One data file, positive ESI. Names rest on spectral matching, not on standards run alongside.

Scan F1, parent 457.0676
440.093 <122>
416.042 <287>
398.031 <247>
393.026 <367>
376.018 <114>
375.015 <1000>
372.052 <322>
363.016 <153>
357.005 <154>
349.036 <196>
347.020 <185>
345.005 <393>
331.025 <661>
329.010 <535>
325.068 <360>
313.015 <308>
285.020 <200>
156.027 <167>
Not annotated. RT 243 s.

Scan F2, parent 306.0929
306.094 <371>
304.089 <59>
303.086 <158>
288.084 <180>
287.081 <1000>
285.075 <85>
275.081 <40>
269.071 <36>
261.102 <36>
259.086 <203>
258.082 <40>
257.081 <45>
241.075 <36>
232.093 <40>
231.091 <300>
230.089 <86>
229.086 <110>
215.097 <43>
Unassigned. RT 244 s.

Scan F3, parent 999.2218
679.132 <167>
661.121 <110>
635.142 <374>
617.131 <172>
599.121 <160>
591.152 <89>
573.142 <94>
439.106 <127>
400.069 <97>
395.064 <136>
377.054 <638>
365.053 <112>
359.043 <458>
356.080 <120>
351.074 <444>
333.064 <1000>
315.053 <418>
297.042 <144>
Unknown. RT 248 s.

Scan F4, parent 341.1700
341.170 <1000> C16H25N2O6+ (precursor)
323.159 <158> C16H23N2O5+
323.055 <49>
314.179 <48>
313.175 <506> C15H25N2O5+
296.168 <44>
295.165 <424> C15H23N2O4+
268.173 <49>
267.170 <574> C14H23N2O3+
249.159 <46> C14H21N2O2+
221.164 <34> C13H21N2O+
196.097 <29> C10H14NO3+
184.133 <78> C10H18NO2+
170.117 <25> C9H16NO2+
169.105 <19>
168.102 <406> C9H14NO2+
156.102 <22>
84.081 <138> C5H10N+
Ion C16H25N2O6+, likely [M+H]+ of C16H24N2O6; structure open. Confidence 0.87. RT 249 s.

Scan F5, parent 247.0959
247.096 <630> C14H15O4+ (precursor)
229.125 <243>
219.101 <46> C13H15O3+
203.106 <61> C13H15O2+
168.092 <31>
167.089 <45>
140.042 <34>
139.039 <1000> C7H7O3+
135.044 <287> C8H7O2+
101.005 <34>
97.011 <42>
83.049 <244> C5H7O+
The ion is C14H15O4+. Confidence 1.00. RT 251 s.
Ranked candidates: COc1cc(-c2c(C)cccc2O)oc(=O)c1C as [M+H]+ (in silico): 7%; Infectopyrone, COc1cc(C(C)=CC(C)=CC(=O)O)oc(=O)c1C as [M+H-H2O]+: 6%; COc1cc(=O)oc(C=CC=CC=CC=O)c1C as [M+H]+ (in silico): 3%; other: 84%

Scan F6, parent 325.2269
325.227 <477> C21H29N2O+ (precursor)
233.165 <388> C14H21N2O+
91.054 <578> C7H7+ benzyl/tropylium
86.096 <1000> C5H12N+
84.081 <123> C5H10N+
Putatively Denatonium (C21H29N2O, [M]+): CC[N+](CC)(CC(=O)Nc1c(C)cccc1C)Cc1ccccc1. Compound class: Organic acids and derivatives > Carboxylic acids and derivatives. RT 254 s.

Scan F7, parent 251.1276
251.127 <447> C14H19O4+ (precursor)
233.117 <143> C14H17O3+
205.122 <123> C13H17O2+
205.086 <44> C12H13O3+
191.070 <35>
190.099 <44>
177.127 <37>
174.104 <37>
173.096 <82> C12H13O+
145.101 <125> C11H13+
140.042 <39>
139.039 <1000> C7H7O3+
83.049 <348> C5H7O+
Ion C14H19O4+, likely [M+H]+ of C14H18O4; structure open. Likely class: Pyrans. Confidence 0.96. RT 255 s.

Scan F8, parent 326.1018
233.165 <99>
174.063 <59>
173.060 <1000> C11H9O2+
145.065 <88> C10H9O+
117.070 <59> C9H9+
91.054 <166> C7H7+
86.096 <282>
84.081 <36>
The ion is C18H16NO5+. Likely class: Benzene and substituted derivatives. Confidence 1.00. RT 258 s.

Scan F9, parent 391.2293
303.086 <124>
285.075 <53>
283.151 <357>
273.075 <79>
253.140 <48>
208.102 <38>
207.099 <800> C8H11N6O+
178.092 <40>
177.088 <1000> C7H9N6+
149.023 <61>
[M+H]+ of Hexa(methoxymethyl)melamine (C15H30N6O6); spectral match. n1c(N(COC)COC)nc(N(COC)COC)nc1N(COC)COC. (Organic nitrogen compounds > Organonitrogen compounds). RT 262 s.

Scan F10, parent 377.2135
301.161 <38> C11H21N6O4+
283.151 <261> C11H19N6O3+
269.135 <174>
253.140 <51>
239.125 <126>
208.102 <47>
207.099 <974> C8H11N6O+
178.092 <39>
177.088 <1000> C7H9N6+
163.072 <400> C6H7N6+
C14H28N6O6, [M+H]+, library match (level 2). SMILES COCN(CO)c1nc(N(COC)COC)nc(N(COC)COC)n1. RT 262 s.

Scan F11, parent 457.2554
457.255 <1000> C25H38NaO6+ (precursor)
439.243 <42>
439.062 <15>
355.026 <50>
347.181 <10>
315.156 <25> C17H24NaO4+
302.148 <52> C16H23NaO4+•
301.140 <71> C16H22NaO4+
301.070 <16>
231.101 <11> C14H15O3+
192.075 <118>
191.068 <256> C9H12NaO3+
178.096 <51>
177.088 <14> C9H14NaO2+
161.057 <12> C8H10NaO2+
109.101 <11> C8H13+
95.085 <20> C7H11+
93.031 <10> C4H6NaO+
Ion C25H38NaO6+, likely [M+Na]+ of C25H38O6; structure open. Confidence 0.95. RT 262 s.

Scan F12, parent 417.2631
399.252 <322> C25H35O4+
381.242 <343> C25H33O3+
273.075 <212>
159.117 <450> C12H15+
147.117 <206> C11H15+
145.101 <264> C11H13+
133.101 <311> C10H13+
121.101 <337>
119.085 <347> C9H11+
113.096 <245> C7H13O+
111.080 <221> C7H11O+
107.085 <459> C8H11+
105.070 <306> C8H9+
95.085 <528> C7H11+
93.070 <1000> C7H9+
85.065 <245> C5H9O+
83.049 <235> C5H7O+
81.070 <432> C6H9+
Ion C25H37O5+, likely [M+H]+ of C25H36O5; structure open. Confidence 0.76. RT 262 s.

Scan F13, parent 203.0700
203.070 <1000> C12H11O3+ (precursor)
188.083 <29>
188.047 <63> C11H8O3+•
185.060 <20> C12H9O2+
175.075 <110> C11H11O2+
175.039 <53> C10H7O3+
171.044 <121> C11H7O2+
161.059 <81> C10H9O2+
160.052 <91> C10H8O2+•
147.080 <37> C10H11O+
144.081 <69>
143.049 <108> C10H7O+
139.982 <28>
119.085 <15> C9H11+
115.054 <96> C9H7+
105.070 <16> C8H9+
102.091 <27>
62.060 <14>
The ion is C12H11O3+. Confidence 1.00. RT 263 s.
Ranked candidates for C12H12O4 [M+H-H2O]+: Feruperic acid, COc1cc(C=CC=CC(=O)O)ccc1O: 9%; Niveoglaucin A, COc1c(O)cccc1C=CC=CC(=O)O: 5%; other: 86%

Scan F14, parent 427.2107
409.200 <305> C25H29O5+
404.078 <230>
391.189 <376> C25H27O4+
386.067 <179>
381.205 <289> C24H29O4+
363.195 <264> C24H27O3+
345.184 <323> C24H25O2+
335.200 <264> C23H27O2+
318.193 <160>
317.189 <1000> C23H25O+
299.179 <164> C23H23+
291.174 <140> C21H23O+
289.194 <267> C22H25+
275.179 <155> C21H23+
275.142 <143> C20H19O+
263.179 <143> C20H23+
261.127 <181> C19H17O+
247.148 <172> C19H19+
Tentative composition C25H31O6+. Confidence 0.77. RT 264 s.

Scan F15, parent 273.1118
273.109 <571> C16H17O4+ (precursor)
258.052 <121>
255.101 <138> C16H15O3+
245.117 <306> C15H17O3+
245.080 <100> C14H13O4+
230.057 <131> C13H10O4+•
227.106 <170> C15H15O2+
219.065 <97> C12H11O4+
205.049 <708> C11H9O4+
193.049 <1000> C10H9O4+
191.070 <120> C11H11O3+
189.054 <438> C11H9O3+
179.034 <120> C9H7O4+
177.054 <719> C10H9O3+
151.039 <101> C8H7O3+
105.070 <173> C8H9+
81.070 <930> C6H9+
79.054 <111> C6H7+
The ion is C16H17O4+. Confidence 1.00. RT 264 s.

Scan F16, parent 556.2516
556.252 <1000> C29H35N5NaO5+ (precursor)
538.241 <25> C29H33N5NaO4+
529.261 <28>
528.257 <148> C28H35N5NaO4+
485.217 <7>
484.231 <11> C26H31N5NaO3+
471.236 <11> C26H32N4NaO3+
423.163 <20> C20H24N4NaO5+
395.167 <6> C19H24N4NaO4+
367.174 <6> C18H24N4NaO3+
355.172 <6> C17H24N4NaO3+
320.136 <5>
310.152 <5>
284.136 <7> C14H19N3NaO2+
239.115 <5>
Ion C29H35N5NaO5+, likely [M+Na]+ of C29H35N5O5; structure open. Likely class: Carboxylic acids and derivatives. Confidence 0.99. RT 265 s.

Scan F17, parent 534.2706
534.270 <220> C29H36N5O5+ (precursor)
463.233 <102> C26H31N4O4+
373.186 <78> C19H25N4O4+
366.180 <60> C21H24N3O3+
303.152 <48>
302.149 <496> C16H20N3O3+
298.154 <110> C17H20N3O2+
290.149 <64> C15H20N3O3+
245.128 <314> C14H17N2O2+
233.128 <180> C13H17N2O2+
219.112 <328> C12H15N2O2+
217.133 <561> C13H17N2O+
205.133 <142> C12H17N2O+
191.118 <201> C11H15N2O+
141.102 <54> C7H13N2O+
134.096 <1000> C9H12N+
120.081 <105> C8H10N+
70.065 <877> C4H8N+
Ion C29H36N5O5+, likely [M+H]+ of C29H35N5O5; structure open. Likely class: Carboxylic acids and derivatives. Confidence 1.00. RT 265 s.
Ranked candidates for C29H35N5O5 [M+H]+: CC1NC(=O)C(Cc2ccccc2)N(C)C(=O)CNC(=O)C(Cc2ccccc2)NC(=O)C2CCCN2C1=O (in silico): 20%; other: 80%

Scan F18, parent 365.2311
365.231 <509> C21H33O5+ (precursor)
347.221 <695> C21H31O4+
347.182 <200>
329.210 <1000> C21H29O3+
311.199 <289> C21H27O2+
221.116 <231> C13H17O3+
193.083 <471>
189.164 <554> C14H21+
187.148 <202> C14H19+
147.117 <249> C11H15+
141.054 <289> C7H9O3+
123.044 <298> C7H7O2+
121.101 <355>
119.085 <234> C9H11+
109.101 <290> C8H13+
95.085 <397> C7H11+
95.049 <221> C6H7O+
71.049 <297> C4H7O+
Ion C21H33O5+, likely [M+H]+ of C21H32O5; structure open. Confidence 0.92. RT 269 s.

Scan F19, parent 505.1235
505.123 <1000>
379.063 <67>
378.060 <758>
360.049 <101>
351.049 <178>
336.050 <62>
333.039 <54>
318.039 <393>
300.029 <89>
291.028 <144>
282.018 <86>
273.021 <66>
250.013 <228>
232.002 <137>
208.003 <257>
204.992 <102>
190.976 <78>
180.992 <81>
No confident match or formula. RT 270 s.

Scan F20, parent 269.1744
269.174 <670> C15H25O4+ (precursor)
191.106 <194> C12H15O2+
177.088 <285>
163.072 <299>
159.117 <282> C12H15+
149.132 <648> C11H17+
145.101 <251> C11H13+
135.117 <199> C10H15+
121.101 <332>
107.085 <382> C8H11+
97.065 <187> C6H9O+
95.085 <301> C7H11+
93.070 <637> C7H9+
81.070 <1000> C6H9+
79.054 <229> C6H7+
69.070 <217> C5H9+
67.054 <640> C5H7+
57.034 <218> C3H5O+
The ion is C15H25O4+. Confidence 1.00. RT 270 s.

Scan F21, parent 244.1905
227.183 <59>
226.180 <1000> C13H24NO2+
208.169 <38>
198.185 <58> C12H24NO+
181.158 <56> C12H21O+
181.015 <88>
180.174 <208> C12H22N+
173.132 <40>
163.148 <131> C12H19+
121.101 <49>
107.085 <57> C8H11+
97.101 <56> C7H13+
95.085 <73> C7H11+
93.070 <32>
83.085 <72> C6H11+
81.070 <91> C6H9+
70.065 <33>
69.070 <41> C5H9+
Ion C13H26NO3+, likely [M+H]+ of C13H25NO3; structure open. Likely class: Fatty Acyls. Confidence 0.98. RT 272 s.
Ranked candidates for C13H25NO3 [M+H]+: 13-amino-13-oxotridecanoic acid, NC(=O)CCCCCCCCCCCC(=O)O (in silico): 21%; other: 79%

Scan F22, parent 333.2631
297.242 <117> C18H33O3+
285.075 <122>
279.231 <1000> C18H31O2+
261.221 <305> C18H29O+
243.211 <117> C18H27+
161.132 <111> C12H17+
147.117 <110> C11H15+
135.117 <156> C10H15+
123.117 <237> C9H15+
121.101 <188>
109.101 <385> C8H13+
107.085 <120> C8H11+
95.085 <576> C7H11+
93.070 <117> C7H9+
83.085 <113> C6H11+
81.070 <518> C6H9+
69.070 <130> C5H9+
67.054 <285> C5H7+
Ion C18H37O5+, likely [M+H]+ of C18H36O5; structure open. Likely class: Fatty Acyls. Confidence 0.98. RT 274 s.

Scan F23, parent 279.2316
279.231 <1000> C18H31O2+ (precursor)
261.221 <311> C18H29O+
243.210 <128> C18H27+
161.132 <117> C12H17+
149.023 <130>
147.117 <128> C11H15+
137.132 <127> C10H17+
135.117 <192> C10H15+
123.117 <248> C9H15+
121.101 <209>
109.101 <462> C8H13+
107.085 <190> C8H11+
95.085 <734> C7H11+
93.070 <165> C7H9+
83.085 <122> C6H11+
81.070 <715> C6H9+
69.070 <187> C5H9+
67.054 <474> C5H7+
The ion is C18H31O2+. Likely class: Fatty Acyls. May be an in-source fragment. Confidence 1.00. Co-elutes with F22, which gives this ion as a fragment: possibly formed in the source. RT 275 s.

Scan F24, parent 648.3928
648.392 <1000> C31H55N5NaO8+ (precursor)
562.320 <23> C26H45N5NaO7+
559.343 <11>
535.328 <19>
534.325 <112> C25H45N5NaO6+
474.293 <23>
430.302 <11>
378.235 <54>
376.220 <11> C18H31N3NaO4+
365.204 <22>
324.189 <58> C14H27N3NaO4+
319.198 <42> C16H28N2NaO3+
264.168 <13> C12H23N3NaO2+
251.136 <11> C11H20N2NaO3+
212.128 <26> C11H18NO3+
197.089 <26> C7H14N2NaO3+
184.133 <20> C10H18NO2+
100.112 <56> C6H14N+
Ion C31H55N5NaO8+, likely [M+Na]+ of C31H55N5O8; structure open. Likely class: Peptidomimetics. Confidence 0.98. RT 275 s.

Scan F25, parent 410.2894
365.231 <124> C21H33O5+
348.224 <128>
347.221 <1000> C21H31O4+
330.214 <67>
329.211 <467> C21H29O3+
311.200 <121> C21H27O2+
293.190 <55> C21H25O+
221.117 <167> C13H17O3+
189.163 <197> C14H21+
187.148 <64> C14H19+
147.117 <68> C11H15+
141.054 <107> C7H9O3+
123.044 <99> C7H7O2+
121.101 <65>
119.085 <84> C9H11+
109.101 <98> C8H13+
95.085 <53> C7H11+
95.049 <55> C6H7O+
Ion C23H40NO5+, likely [M+NH4]+ of C23H36O5; structure open. Likely class: Prenol lipids. Confidence 0.96. RT 275 s.

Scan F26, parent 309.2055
309.205 <169> C18H29O4+ (precursor)
291.195 <258> C18H27O3+
273.184 <304> C18H25O2+
177.091 <115> C11H13O2+
175.111 <180> C12H15O+
173.081 <124> C8H13O4+
157.101 <249> C12H13+
137.060 <1000> C8H9O2+
135.117 <479> C10H15+
111.044 <152> C6H7O2+
109.065 <627> C7H9O+
107.085 <163> C8H11+
99.080 <489> C6H11O+
93.070 <232> C7H9+
81.070 <236> C6H9+
79.054 <149> C6H7+
71.085 <441> C5H11+
67.054 <143> C5H7+
The ion is C18H29O4+. May be an in-source fragment. Confidence 1.00. RT 275 s.

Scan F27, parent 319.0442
319.044 <210> C15H11O8+ (precursor)
305.029 <146> C14H9O8+
288.022 <76>
287.018 <1000>
274.079 <46>
175.039 <77> C10H7O3+
The ion is C15H11O8+. Confidence 1.00. RT 276 s.

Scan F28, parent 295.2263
295.226 <411> C18H31O3+ (precursor)
277.216 <1000> C18H29O2+
151.112 <311> C10H15O+
147.117 <225> C11H15+
135.117 <214> C10H15+
125.096 <203> C8H13O+
121.101 <224>
111.080 <223> C7H11O+
109.101 <240> C8H13+
107.085 <250> C8H11+
99.080 <379> C6H11O+
97.101 <214> C7H13+
95.085 <289> C7H11+
93.070 <279> C7H9+
83.085 <236> C6H11+
81.070 <376> C6H9+
71.085 <350> C5H11+
67.054 <322> C5H7+
The ion is C18H31O3+. Likely class: Fatty Acyls. Confidence 1.00. RT 277 s.

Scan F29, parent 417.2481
417.246 <140> C22H33N4O4+ (precursor)
329.186 <57> C19H25N2O3+
314.186 <46> C18H24N3O2+
304.165 <290> C16H22N3O3+
256.164 <55> C12H22N3O3+
238.155 <190> C12H20N3O2+
219.113 <140> C12H15N2O2+
210.160 <47> C11H20N3O+
199.144 <42> C10H19N2O2+
180.102 <33>
171.149 <43> C9H19N2O+
162.091 <41> C10H12NO+
143.081 <576> C6H11N2O2+
135.100 <57>
134.096 <1000> C9H12N+
115.086 <185> C5H11N2O+
86.096 <36>
58.065 <331> C3H8N+
Ion C22H33N4O4+, likely [M+H]+ of C22H32N4O4; structure open. Likely class: Carboxylic acids and derivatives. Confidence 1.00. RT 278 s.
Ranked candidates for C22H32N4O4 [M+H]+: CC(C)CC1N=C(O)C(C)N(C)C(=O)CN=C(O)C(Cc2ccccc2)N(C)C1=O: 14%; CC(C)CC1NC(=O)C(Cc2ccccc2)N(C)C(=O)CNC(=O)C(C)N(C)C1=O (in silico): 3%; other: 83%

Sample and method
Source: Alternaria
Instrument: Q Exactive
Material: fungal culture extract
Extract: ethyl acetate
Time: 3 weeks
Method: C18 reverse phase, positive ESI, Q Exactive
Data set: Chemical and Genetic Fungal Diversity
